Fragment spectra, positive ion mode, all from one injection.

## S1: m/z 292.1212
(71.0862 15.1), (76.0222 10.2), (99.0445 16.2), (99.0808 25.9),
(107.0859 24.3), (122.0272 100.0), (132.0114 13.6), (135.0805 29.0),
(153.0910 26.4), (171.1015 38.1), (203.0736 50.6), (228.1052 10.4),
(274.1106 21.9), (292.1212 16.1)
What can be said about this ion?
C12H22NO5S+; most likely C12H21NO5S as [M+H]+. No structure assigned. It comes off at 2.8 min.
Peak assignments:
292.1212: C12H22NO5S+ precursor
274.1106: C12H20NO4S+ (H2O lost)
228.1052: C11H18NO2S+ (CH2O2 + H2O lost)
203.0736: C9H15O3S+ (C3H7NO2 lost)
171.1015: C9H15O3+
153.0910: C9H13O2+
135.0805: C9H11O+
132.0114: C4H6NO2S+
122.0272: C3H8NO2S+
107.0859: C8H11+
99.0808: C6H11O+
99.0445: C5H7O2+
76.0222: C2H6NS+
71.0862: C5H11+

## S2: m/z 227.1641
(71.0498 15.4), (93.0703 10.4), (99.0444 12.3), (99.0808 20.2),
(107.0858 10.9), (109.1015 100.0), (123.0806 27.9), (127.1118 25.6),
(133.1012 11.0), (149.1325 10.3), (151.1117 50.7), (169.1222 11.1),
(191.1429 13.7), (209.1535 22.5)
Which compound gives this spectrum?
Ion formula C13H23O3+; adduct and structure open. It comes off at 2.8 min.
Peak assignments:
209.1535: C13H21O2+ (H2O lost)
191.1429: C13H19O+ (2 H2O lost)
169.1222: C10H17O2+ (C3H6O lost)
151.1117: C10H15O+ (C3H8O2 lost)
149.1325: C11H17+ (C2H6O3 lost)
133.1012: C10H13+ (C3H10O3 lost)
127.1118: C8H15O+
123.0806: C8H11O+
109.1015: C8H13+
107.0858: C8H11+
99.0808: C6H11O+
99.0444: C5H7O2+
93.0703: C7H9+
71.0498: C4H7O+

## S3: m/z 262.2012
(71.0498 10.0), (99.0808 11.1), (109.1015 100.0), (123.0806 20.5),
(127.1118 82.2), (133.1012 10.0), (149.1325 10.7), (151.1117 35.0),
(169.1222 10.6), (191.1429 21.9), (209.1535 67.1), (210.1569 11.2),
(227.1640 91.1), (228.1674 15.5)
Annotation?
C13H28NO4+; most likely C13H24O4 as [M+NH4]+. No structure assigned. It comes off at 2.8 min.
Peak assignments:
227.1640: C13H23O3+ (H2O + NH3 lost)
209.1535: C13H21O2+ (2 H2O + NH3 lost)
191.1429: C13H19O+ (H9NO3 lost)
169.1222: C10H17O2+ (C3H11NO2 lost)
151.1117: C10H15O+
149.1325: C11H17+
133.1012: C10H13+
127.1118: C8H15O+
123.0806: C8H11O+
109.1015: C8H13+
99.0808: C6H11O+
71.0498: C4H7O+
Structure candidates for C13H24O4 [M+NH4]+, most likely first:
CC(=O)CCC(O)C1(C)CCC(C(C)(C)O)O1 11%
something else 89%

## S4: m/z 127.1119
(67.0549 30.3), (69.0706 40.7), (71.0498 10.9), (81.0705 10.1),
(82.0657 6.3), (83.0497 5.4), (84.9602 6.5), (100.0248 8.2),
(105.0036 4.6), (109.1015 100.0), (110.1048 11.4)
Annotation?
Ion formula C8H15O+; adduct and structure open. It comes off at 2.8 min.
Peak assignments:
109.1015: C8H13+ (H2O lost)
83.0497: C5H7O+ (C3H8 lost)
81.0705: C6H9+ (C2H6O lost)
71.0498: C4H7O+ (C4H8 lost)
69.0706: C5H9+ (C3H6O lost)
67.0549: C5H7+ (C3H8O lost)
Structure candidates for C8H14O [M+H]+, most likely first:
sulcatone, CC(=O)CCC=C(C)C 17%
5-Octen-2-one, CCC=CCCC(C)=O 5%
5-Methyl-5-hepten-2-one, CC=C(C)CCC(C)=O 5%
something else 73%

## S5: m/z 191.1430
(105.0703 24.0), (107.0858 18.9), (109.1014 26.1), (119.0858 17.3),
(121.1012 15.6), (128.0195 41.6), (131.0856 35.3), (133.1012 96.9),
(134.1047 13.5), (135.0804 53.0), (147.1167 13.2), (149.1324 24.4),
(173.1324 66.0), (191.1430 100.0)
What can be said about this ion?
Ion formula C13H19O+; adduct and structure open. It comes off at 2.9 min.
Peak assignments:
191.1430: C13H19O+ precursor
173.1324: C13H17+ (H2O lost)
149.1324: C11H17+ (C2H2O lost)
147.1167: C11H15+ (C2H4O lost)
135.0804: C9H11O+ (C4H8 lost)
133.1012: C10H13+ (C3H6O lost)
131.0856: C10H11+ (C3H8O lost)
121.1012: C9H13+ (C4H6O lost)
119.0858: C9H11+ (C4H8O lost)
109.1014: C8H13+ (C5H6O lost)
107.0858: C8H11+ (C5H8O lost)
105.0703: C8H9+ (C5H10O lost)

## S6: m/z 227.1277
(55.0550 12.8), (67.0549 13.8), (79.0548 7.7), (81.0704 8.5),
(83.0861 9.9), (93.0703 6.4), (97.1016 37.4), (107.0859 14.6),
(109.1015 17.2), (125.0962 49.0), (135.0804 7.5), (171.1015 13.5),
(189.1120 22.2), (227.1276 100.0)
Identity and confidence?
Ion formula C12H19O4+; adduct and structure open. Possibly formed in the source. It comes off at 2.9 min.
Peak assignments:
227.1276: C12H19O4+ precursor
189.1120: C9H17O4+ (C3H2 lost)
171.1015: C9H15O3+ (C3H4O lost)
135.0804: C9H11O+ (C3H8O3 lost)
125.0962: C8H13O+
109.1015: C8H13+
107.0859: C8H11+
97.1016: C7H13+
93.0703: C7H9+
83.0861: C6H11+
81.0704: C6H9+
79.0548: C6H7+
67.0549: C5H7+
55.0550: C4H7+

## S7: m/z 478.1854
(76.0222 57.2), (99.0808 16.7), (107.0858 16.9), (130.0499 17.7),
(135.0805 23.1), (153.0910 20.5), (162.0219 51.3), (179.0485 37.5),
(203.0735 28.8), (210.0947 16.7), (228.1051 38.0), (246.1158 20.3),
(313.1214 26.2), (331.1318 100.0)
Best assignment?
C19H32N3O9S+; most likely C19H31N3O9S as [M+H]+. No structure assigned. It comes off at 2.9 min.
Peak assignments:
331.1318: C14H23N2O5S+
313.1214: C14H21N2O4S+
246.1158: C11H20NO3S+
228.1051: C11H18NO2S+
210.0947: C11H16NOS+
203.0735: C9H15O3S+
162.0219: C5H8NO3S+
153.0910: C9H13O2+
135.0805: C9H11O+
130.0499: C5H8NO3+
107.0858: C8H11+
99.0808: C6H11O+
76.0222: C2H6NS+
Structure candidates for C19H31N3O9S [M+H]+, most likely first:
CCCCCC(=O)C(CC(=O)O)SCC(NC(=O)CCC(N)C(=O)O)C(=O)NCC(=O)O (in silico) 5%
NC(CCC(=O)NC(CSC1CC(=O)OC1CCCCCO)C(=O)NCC(=O)O)C(=O)O (in silico) 4%
CCCCCC(=O)CC(SCC(NC(=O)CCC(N)C(=O)O)C(=O)NCC(=O)O)C(=O)O (in silico) 3%
something else 88%

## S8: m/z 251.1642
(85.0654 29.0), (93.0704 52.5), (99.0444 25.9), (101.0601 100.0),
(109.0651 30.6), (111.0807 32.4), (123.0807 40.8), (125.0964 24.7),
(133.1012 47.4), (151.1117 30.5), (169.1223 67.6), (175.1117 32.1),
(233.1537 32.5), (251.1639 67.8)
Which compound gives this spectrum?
Ion formula C15H23O3+; adduct and structure open. It comes off at 3.0 min.
Peak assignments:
251.1639: C15H23O3+ precursor
233.1537: C15H21O2+ (H2O lost)
175.1117: C12H15O+ (C3H8O2 lost)
169.1223: C10H17O2+ (C5H6O lost)
151.1117: C10H15O+
133.1012: C10H13+
125.0964: C8H13O+
123.0807: C8H11O+
111.0807: C7H11O+
109.0651: C7H9O+
101.0601: C5H9O2+
99.0444: C5H7O2+
93.0704: C7H9+
85.0654: C5H9O+

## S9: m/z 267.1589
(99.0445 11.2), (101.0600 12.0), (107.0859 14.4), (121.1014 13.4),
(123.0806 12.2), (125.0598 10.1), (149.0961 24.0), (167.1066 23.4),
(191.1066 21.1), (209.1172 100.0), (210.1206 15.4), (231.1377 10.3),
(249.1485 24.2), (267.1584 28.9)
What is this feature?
Ion formula C15H23O4+; adduct and structure open. It comes off at 3.0 min.
Peak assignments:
267.1584: C15H23O4+ precursor
249.1485: C15H21O3+ (H2O lost)
231.1377: C15H19O2+ (2 H2O lost)
209.1172: C12H17O3+ (C3H6O lost)
191.1066: C12H15O2+ (C3H8O2 lost)
167.1066: C10H15O2+
149.0961: C10H13O+
125.0598: C7H9O2+
123.0806: C8H11O+
121.1014: C9H13+
107.0859: C8H11+
101.0600: C5H9O2+
99.0445: C5H7O2+

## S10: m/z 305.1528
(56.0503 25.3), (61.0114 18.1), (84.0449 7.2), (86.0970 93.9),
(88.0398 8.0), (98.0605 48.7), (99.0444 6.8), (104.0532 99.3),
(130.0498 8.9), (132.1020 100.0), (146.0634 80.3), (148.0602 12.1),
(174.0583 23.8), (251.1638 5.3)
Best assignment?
C13H25N2O4S+; most likely C13H24N2O4S as [M+H]+. No structure assigned. It comes off at 3.0 min.
Peak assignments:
174.0583: C7H12NO2S+
148.0602: C5H10NO4+
146.0634: C6H12NOS+
132.1020: C6H14NO2+
130.0498: C5H8NO3+
104.0532: C4H10NS+
99.0444: C5H7O2+
98.0605: C5H8NO+
88.0398: C3H6NO2+
86.0970: C5H12N+
84.0449: C4H6NO+
61.0114: C2H5S+
56.0503: C3H6N+
Structure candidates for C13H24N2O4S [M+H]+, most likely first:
N-acetyl-methionyl-leucine, CSCCC(NC(C)=O)C(=O)NC(CC(C)C)C(=O)O 35%
N-acetyl-methionyl-isoleucine, CCC(C)C(NC(=O)C(CCSC)NC(C)=O)C(=O)O 9%
something else 56%

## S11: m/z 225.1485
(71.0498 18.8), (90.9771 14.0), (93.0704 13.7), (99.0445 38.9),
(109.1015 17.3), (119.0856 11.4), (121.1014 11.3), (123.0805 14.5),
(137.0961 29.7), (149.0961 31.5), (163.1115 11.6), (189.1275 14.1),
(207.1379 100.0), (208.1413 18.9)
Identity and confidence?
Ion formula C13H21O3+; adduct and structure open. It comes off at 3.0 min.
Peak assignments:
207.1379: C13H19O2+ (H2O lost)
189.1275: C13H17O+ (2 H2O lost)
163.1115: C11H15O+ (C2H6O2 lost)
149.0961: C10H13O+ (C3H8O2 lost)
137.0961: C9H13O+ (C4H8O2 lost)
123.0805: C8H11O+
121.1014: C9H13+
119.0856: C9H11+
109.1015: C8H13+
99.0445: C5H7O2+
93.0704: C7H9+
71.0498: C4H7O+

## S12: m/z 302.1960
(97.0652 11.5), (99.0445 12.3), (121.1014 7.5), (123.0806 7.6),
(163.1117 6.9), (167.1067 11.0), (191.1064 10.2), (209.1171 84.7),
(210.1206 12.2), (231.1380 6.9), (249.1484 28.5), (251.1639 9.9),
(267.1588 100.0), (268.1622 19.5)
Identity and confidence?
C15H28NO5+; most likely C15H24O5 as [M+NH4]+. No structure assigned. It comes off at 3.0 min.
Peak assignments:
267.1588: C15H23O4+ (H2O + NH3 lost)
249.1484: C15H21O3+ (2 H2O + NH3 lost)
231.1380: C15H19O2+ (H9NO3 lost)
209.1171: C12H17O3+ (C3H11NO2 lost)
191.1064: C12H15O2+
167.1067: C10H15O2+
163.1117: C11H15O+
123.0806: C8H11O+
121.1014: C9H13+
99.0445: C5H7O2+
97.0652: C6H9O+

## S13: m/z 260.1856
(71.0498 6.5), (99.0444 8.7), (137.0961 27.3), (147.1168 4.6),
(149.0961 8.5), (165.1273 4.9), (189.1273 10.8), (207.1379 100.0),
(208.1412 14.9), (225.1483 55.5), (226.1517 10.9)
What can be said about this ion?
C13H26NO4+; most likely C13H22O4 as [M+NH4]+. No structure assigned. It comes off at 3.0 min.
Peak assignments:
225.1483: C13H21O3+ (H2O + NH3 lost)
207.1379: C13H19O2+ (2 H2O + NH3 lost)
189.1273: C13H17O+ (H9NO3 lost)
165.1273: C11H17O+ (C2H9NO3 lost)
149.0961: C10H13O+
147.1168: C11H15+
137.0961: C9H13O+
99.0444: C5H7O2+
71.0498: C4H7O+

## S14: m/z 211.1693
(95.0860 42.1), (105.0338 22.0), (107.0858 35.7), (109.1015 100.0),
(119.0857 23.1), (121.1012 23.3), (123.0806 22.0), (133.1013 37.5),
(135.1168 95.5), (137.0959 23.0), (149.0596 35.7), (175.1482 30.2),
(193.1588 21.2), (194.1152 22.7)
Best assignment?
Ion formula C13H23O2+; adduct and structure open. It comes off at 3.0 min.
Peak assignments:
193.1588: C13H21O+ (H2O lost)
175.1482: C13H19+ (2 H2O lost)
137.0959: C9H13O+ (C4H10O lost)
135.1168: C10H15+ (C3H8O2 lost)
133.1013: C10H13+ (C3H10O2 lost)
123.0806: C8H11O+ (C5H12O lost)
121.1012: C9H13+ (C4H10O2 lost)
109.1015: C8H13+
107.0858: C8H11+
95.0860: C7H11+

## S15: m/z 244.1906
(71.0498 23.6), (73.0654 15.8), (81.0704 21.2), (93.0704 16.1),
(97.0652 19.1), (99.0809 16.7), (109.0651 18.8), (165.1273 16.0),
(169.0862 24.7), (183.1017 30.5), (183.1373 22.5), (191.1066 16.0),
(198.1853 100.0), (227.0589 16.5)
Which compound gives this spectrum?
Ion formula C13H26NO3+; adduct and structure open. It comes off at 3.0 min.
Peak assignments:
198.1853: C12H24NO+ (CH2O2 lost)
183.1373: C11H19O2+ (C2H7NO lost)
165.1273: C11H17O+ (C2H9NO2 lost)
109.0651: C7H9O+
99.0809: C6H11O+
97.0652: C6H9O+
93.0704: C7H9+
81.0704: C6H9+
73.0654: C4H9O+
71.0498: C4H7O+

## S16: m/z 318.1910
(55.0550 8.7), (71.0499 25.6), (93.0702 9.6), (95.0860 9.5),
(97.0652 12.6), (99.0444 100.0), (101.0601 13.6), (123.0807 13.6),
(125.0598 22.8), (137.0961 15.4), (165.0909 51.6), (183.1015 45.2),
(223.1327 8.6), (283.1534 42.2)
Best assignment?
C15H28NO6+; most likely C15H24O6 as [M+NH4]+. No structure assigned. It comes off at 3.1 min.
Peak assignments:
283.1534: C15H23O5+ (H2O + NH3 lost)
223.1327: C13H19O3+ (C2H9NO3 lost)
183.1015: C10H15O3+
165.0909: C10H13O2+
137.0961: C9H13O+
125.0598: C7H9O2+
123.0807: C8H11O+
101.0601: C5H9O2+
99.0444: C5H7O2+
97.0652: C6H9O+
95.0860: C7H11+
93.0702: C7H9+
71.0499: C4H7O+
55.0550: C4H7+

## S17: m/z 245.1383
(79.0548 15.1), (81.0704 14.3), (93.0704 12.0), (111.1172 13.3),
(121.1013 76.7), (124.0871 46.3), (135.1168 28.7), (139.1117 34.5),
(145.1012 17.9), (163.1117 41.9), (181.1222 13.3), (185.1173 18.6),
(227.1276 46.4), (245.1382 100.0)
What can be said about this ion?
C12H21O5+; most likely C12H20O5 as [M+H]+. No structure assigned. It comes off at 3.1 min.
Peak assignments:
245.1382: C12H21O5+ precursor
227.1276: C12H19O4+ (H2O lost)
185.1173: C10H17O3+ (C2H4O2 lost)
181.1222: C11H17O2+ (CH2O2 + H2O lost)
163.1117: C11H15O+ (CH6O4 lost)
145.1012: C11H13+
139.1117: C9H15O+
135.1168: C10H15+
121.1013: C9H13+
111.1172: C8H15+
93.0704: C7H9+
81.0704: C6H9+
79.0548: C6H7+
Structure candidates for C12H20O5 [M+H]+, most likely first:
Pandangolide 1a, CC1CCCCCC(O)C(=O)C(O)CC(=O)O1 9%
6-[5-(carboxymethyl)oxolan-2-yl]hexanoic acid, O=C(O)CCCCCC1CCC(CC(=O)O)O1 5%
O=C(O)CCCCCCCC1OC(=O)CC1O 3%
something else 83%

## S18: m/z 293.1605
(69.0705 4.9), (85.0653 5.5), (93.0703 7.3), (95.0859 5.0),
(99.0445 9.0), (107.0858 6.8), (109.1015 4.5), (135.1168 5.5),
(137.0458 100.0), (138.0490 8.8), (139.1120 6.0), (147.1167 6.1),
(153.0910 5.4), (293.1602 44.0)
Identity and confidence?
Formula C14H20N4O3 ([M+H]+), rings plus double bonds: 7. No structure assigned. It comes off at 3.2 min.
Peak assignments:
293.1602: C14H21N4O3+ precursor
153.0910: C9H13O2+
147.1167: C11H15+
139.1120: C9H15O+
137.0458: C5H5N4O+
135.1168: C10H15+
109.1015: C8H13+
107.0858: C8H11+
99.0445: C5H7O2+
95.0859: C7H11+
93.0703: C7H9+
85.0653: C5H9O+
69.0705: C5H9+

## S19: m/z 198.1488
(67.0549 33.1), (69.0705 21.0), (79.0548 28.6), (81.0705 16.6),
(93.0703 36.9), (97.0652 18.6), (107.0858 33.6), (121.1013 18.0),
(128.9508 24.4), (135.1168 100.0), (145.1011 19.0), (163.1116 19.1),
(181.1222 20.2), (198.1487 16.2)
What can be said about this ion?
Tentative composition C11H20NO2+. It comes off at 3.2 min.
Peak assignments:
198.1487: C11H20NO2+ precursor
181.1222: C11H17O2+ (NH3 lost)
163.1116: C11H15O+ (H2O + NH3 lost)
145.1011: C11H13+ (2 H2O + NH3 lost)
135.1168: C10H15+ (CH5NO2 lost)
121.1013: C9H13+ (C2H7NO2 lost)
107.0858: C8H11+ (C3H9NO2 lost)
97.0652: C6H9O+
93.0703: C7H9+
81.0705: C6H9+
79.0548: C6H7+
69.0705: C5H9+
67.0549: C5H7+

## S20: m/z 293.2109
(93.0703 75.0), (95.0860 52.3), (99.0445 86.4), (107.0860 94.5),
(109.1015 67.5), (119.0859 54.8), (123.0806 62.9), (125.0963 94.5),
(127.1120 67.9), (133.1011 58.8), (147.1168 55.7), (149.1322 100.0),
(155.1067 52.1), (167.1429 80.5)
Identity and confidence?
Ion formula C18H29O3+; adduct and structure open. It comes off at 3.2 min.
Peak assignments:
167.1429: C11H19O+
155.1067: C9H15O2+
149.1322: C11H17+
147.1168: C11H15+
133.1011: C10H13+
127.1120: C8H15O+
125.0963: C8H13O+
123.0806: C8H11O+
119.0859: C9H11+
109.1015: C8H13+
107.0860: C8H11+
99.0445: C5H7O2+
95.0860: C7H11+
93.0703: C7H9+

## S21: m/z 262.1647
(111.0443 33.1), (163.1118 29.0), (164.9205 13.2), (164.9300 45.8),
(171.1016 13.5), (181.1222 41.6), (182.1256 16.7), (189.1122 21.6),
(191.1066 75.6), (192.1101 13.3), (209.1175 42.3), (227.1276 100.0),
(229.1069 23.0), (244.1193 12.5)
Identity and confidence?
C12H24NO5+; most likely C12H20O5 as [M+NH4]+. No structure assigned. It comes off at 3.3 min.
Peak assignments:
227.1276: C12H19O4+ (H2O + NH3 lost)
209.1175: C12H17O3+ (2 H2O + NH3 lost)
191.1066: C12H15O2+ (H9NO3 lost)
189.1122: C9H17O4+ (C3H7NO lost)
181.1222: C11H17O2+ (CH7NO3 lost)
171.1016: C9H15O3+ (C3H9NO2 lost)
163.1118: C11H15O+ (CH9NO4 lost)
111.0443: C6H7O2+
Structure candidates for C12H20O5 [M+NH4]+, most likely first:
4-Oxododecanedioic acid, O=C(O)CCCCCCCC(=O)CCC(=O)O 30%
6-Oxododecanedioic acid, O=C(O)CCCCCC(=O)CCCCC(=O)O 4%
something else 66%

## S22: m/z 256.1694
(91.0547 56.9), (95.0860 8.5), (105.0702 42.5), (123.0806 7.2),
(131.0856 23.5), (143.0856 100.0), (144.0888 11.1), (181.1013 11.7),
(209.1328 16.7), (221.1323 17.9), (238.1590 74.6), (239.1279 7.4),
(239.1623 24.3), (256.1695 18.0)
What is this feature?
Ion formula C17H22NO+; adduct and structure open. It comes off at 3.3 min.
Peak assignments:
256.1695: C17H22NO+ precursor
238.1590: C17H20N+ (H2O lost)
221.1323: C17H17+ (H2O + NH3 lost)
209.1328: C16H17+ (CH5NO lost)
181.1013: C14H13+ (C3H9NO lost)
143.0856: C11H11+
131.0856: C10H11+
123.0806: C8H11O+
105.0702: C8H9+
95.0860: C7H11+
91.0547: C7H7+

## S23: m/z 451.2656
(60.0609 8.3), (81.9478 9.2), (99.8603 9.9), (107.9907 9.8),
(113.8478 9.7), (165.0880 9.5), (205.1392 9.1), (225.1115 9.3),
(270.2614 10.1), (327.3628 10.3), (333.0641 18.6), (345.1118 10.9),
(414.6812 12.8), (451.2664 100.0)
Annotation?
Unknown. It comes off at 3.4 min.

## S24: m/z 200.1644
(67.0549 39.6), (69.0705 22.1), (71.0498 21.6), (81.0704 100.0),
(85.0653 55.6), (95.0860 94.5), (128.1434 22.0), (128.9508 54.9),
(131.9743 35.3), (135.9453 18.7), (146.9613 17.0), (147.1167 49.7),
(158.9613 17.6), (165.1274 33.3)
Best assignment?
Ion formula C11H22NO2+; adduct and structure open. It comes off at 3.4 min.
Peak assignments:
165.1274: C11H17O+ (H2O + NH3 lost)
147.1167: C11H15+ (2 H2O + NH3 lost)
95.0860: C7H11+
85.0653: C5H9O+
81.0704: C6H9+
71.0498: C4H7O+
69.0705: C5H9+
67.0549: C5H7+

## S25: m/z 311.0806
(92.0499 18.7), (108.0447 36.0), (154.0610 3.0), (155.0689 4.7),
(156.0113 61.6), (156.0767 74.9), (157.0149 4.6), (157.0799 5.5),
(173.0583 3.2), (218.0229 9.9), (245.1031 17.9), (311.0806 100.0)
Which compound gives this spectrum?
Sulfadimethoxine, C12H14N4O4S, [M+H]+, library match (level 2). SMILES N(c1cc(OC)nc(OC)n1)S(=O)(=O)c1ccc(N)cc1 Alternative with the same formula: Sulfadoxine (COc1ncnc(NS(=O)(=O)c2ccc(N)cc2)c1OC). It comes off at 3.4 min.
Peak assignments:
311.0806: C12H15N4O4S+ precursor
245.1031: C12H13N4O2+ (H2O2S lost)
218.0229: C6H8N3O4S+ (C6H7N lost)
156.0767: C6H10N3O2+
156.0113: C6H6NO2S+
154.0610: C6H8N3O2+
108.0447: C6H6NO+
92.0499: C6H6N+

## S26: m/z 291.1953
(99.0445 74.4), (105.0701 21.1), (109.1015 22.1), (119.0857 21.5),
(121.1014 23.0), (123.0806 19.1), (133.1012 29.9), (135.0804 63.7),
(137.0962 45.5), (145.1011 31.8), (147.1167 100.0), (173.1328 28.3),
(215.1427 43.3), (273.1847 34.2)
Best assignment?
Ion formula C18H27O3+; adduct and structure open. It comes off at 3.4 min.
Peak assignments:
273.1847: C18H25O2+ (H2O lost)
215.1427: C15H19O+ (C3H8O2 lost)
173.1328: C13H17+
147.1167: C11H15+
145.1011: C11H13+
137.0962: C9H13O+
135.0804: C9H11O+
133.1012: C10H13+
123.0806: C8H11O+
121.1014: C9H13+
119.0857: C9H11+
109.1015: C8H13+
105.0701: C8H9+
99.0445: C5H7O2+

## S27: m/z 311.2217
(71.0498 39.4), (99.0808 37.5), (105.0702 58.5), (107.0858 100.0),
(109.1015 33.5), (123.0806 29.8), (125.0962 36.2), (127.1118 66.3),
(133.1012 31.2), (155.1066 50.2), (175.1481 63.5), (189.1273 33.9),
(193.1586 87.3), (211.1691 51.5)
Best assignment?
Ion formula C18H31O4+; adduct and structure open. It comes off at 3.5 min.
Peak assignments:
211.1691: C13H23O2+
193.1586: C13H21O+
175.1481: C13H19+
155.1066: C9H15O2+
133.1012: C10H13+
127.1118: C8H15O+
125.0962: C8H13O+
123.0806: C8H11O+
109.1015: C8H13+
107.0858: C8H11+
105.0702: C8H9+
99.0808: C6H11O+
71.0498: C4H7O+

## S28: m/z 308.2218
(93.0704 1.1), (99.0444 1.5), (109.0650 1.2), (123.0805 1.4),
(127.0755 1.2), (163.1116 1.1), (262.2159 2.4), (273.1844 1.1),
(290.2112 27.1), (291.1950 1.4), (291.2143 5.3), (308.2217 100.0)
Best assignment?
Ion formula C18H30NO3+; adduct and structure open. It comes off at 3.5 min.
Peak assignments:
308.2217: C18H30NO3+ precursor
291.1950: C18H27O3+ (NH3 lost)
290.2112: C18H28NO2+ (H2O lost)
273.1844: C18H25O2+ (H2O + NH3 lost)
262.2159: C17H28NO+ (CH2O2 lost)
163.1116: C11H15O+
127.0755: C7H11O2+
123.0805: C8H11O+
109.0650: C7H9O+
99.0444: C5H7O2+
93.0704: C7H9+

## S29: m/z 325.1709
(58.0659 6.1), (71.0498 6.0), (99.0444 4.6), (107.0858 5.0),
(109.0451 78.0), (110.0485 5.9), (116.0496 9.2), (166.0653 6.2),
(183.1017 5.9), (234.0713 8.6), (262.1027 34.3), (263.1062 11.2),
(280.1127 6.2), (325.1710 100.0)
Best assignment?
Citalopram, CN(C)CCCC1(c2ccc(F)cc2)OCc2cc(C#N)ccc21 or a close isomer (C20H21FN2O, [M+H]+). It comes off at 3.5 min.
Peak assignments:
325.1710: C20H22FN2O+ precursor
280.1127: C18H15FNO+ (C2H7N lost)
262.1027: C18H13FN+ (C2H9NO lost)
166.0653: C12H8N+
116.0496: C8H6N+
109.0451: C7H6F+
107.0858: C8H11+
71.0498: C4H7O+
58.0659: C3H8N+
Structure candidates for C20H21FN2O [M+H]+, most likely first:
Citalopram, CN(C)CCCC1(c2ccc(F)cc2)OCc2cc(C#N)ccc21 48%
something else 52%

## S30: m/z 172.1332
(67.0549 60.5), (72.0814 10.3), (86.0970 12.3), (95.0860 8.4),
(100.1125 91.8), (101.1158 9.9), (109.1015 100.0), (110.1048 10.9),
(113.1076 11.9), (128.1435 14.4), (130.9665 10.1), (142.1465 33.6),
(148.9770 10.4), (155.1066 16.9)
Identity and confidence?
Ion formula C9H18NO2+; adduct and structure open. It comes off at 3.5 min.
Peak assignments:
155.1066: C9H15O2+ (NH3 lost)
109.1015: C8H13+ (CH5NO2 lost)
95.0860: C7H11+ (C2H7NO2 lost)
67.0549: C5H7+

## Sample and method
Sample origin: Homo sapiens
Instrument: Q Exactive
Study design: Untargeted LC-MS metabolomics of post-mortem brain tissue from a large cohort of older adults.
Run details: material: brain tissue
Data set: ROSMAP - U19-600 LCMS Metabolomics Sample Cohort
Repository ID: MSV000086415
